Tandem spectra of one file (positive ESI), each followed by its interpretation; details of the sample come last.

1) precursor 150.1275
93.057, 3 | 107.073, 3 | 121.088, 20 "C8H11N+•" | 122.096, 2 | 134.097, 3 "C9H12N+ (CH4 lost)" | 135.104, 65 "C9H13N+•" | 150.128, 100 "precursor"
ID: The ion is C10H16N+. Estimated probability 1.00. tR 16.8 min.

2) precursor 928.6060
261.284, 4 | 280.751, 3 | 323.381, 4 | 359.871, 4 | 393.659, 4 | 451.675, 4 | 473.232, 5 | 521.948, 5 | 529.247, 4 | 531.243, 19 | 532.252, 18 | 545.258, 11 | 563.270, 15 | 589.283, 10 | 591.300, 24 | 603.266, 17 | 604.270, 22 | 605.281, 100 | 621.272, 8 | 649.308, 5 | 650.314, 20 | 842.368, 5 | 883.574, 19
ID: Unknown. tR 16.8 min.

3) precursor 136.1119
55.054, 2 | 67.054, 11 "C5H7+ (C4H7N lost)" | 91.054, 3 "C7H7+ (C2H7N lost)" | 93.057, 2 | 93.070, 3 "C7H9+ (C2H5N lost)" | 109.076, 2 | 120.081, 3 "C8H10N+ (CH4 lost)" | 121.088, 54 "C8H11N+•" | 136.112, 100 "precursor"
ID: The ion is C9H14N+. Estimated probability 1.00. tR 16.9 min.

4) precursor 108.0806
65.038, 13 "C5H5+ (C2H5N lost)" | 67.054, 19 "C5H7+ (C2H3N lost)" | 79.054, 1 "C6H7+ (CH3N lost)" | 80.049, 1 "C5H6N+ (C2H4 lost)" | 92.049, 3 "C6H6N+ (CH4 lost)" | 93.057, 5 "C6H7N+•" | 108.080, 100 "precursor"
ID: The ion is C7H10N+. Class: Pyridines and derivatives. Estimated probability 1.00. tR 17.1 min.

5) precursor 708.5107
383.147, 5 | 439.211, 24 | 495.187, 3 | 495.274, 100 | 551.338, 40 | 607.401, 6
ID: Not annotated. tR 17.1 min.

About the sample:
Species: Piper
MS platform: Orbitrap ID-X
Preparation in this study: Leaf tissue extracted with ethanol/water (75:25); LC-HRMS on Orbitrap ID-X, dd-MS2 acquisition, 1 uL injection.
Extract: ethanol/water 75:25
Method: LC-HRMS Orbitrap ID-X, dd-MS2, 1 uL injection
Material: leaf
Project: Piper Plants LC-HRMS Screening
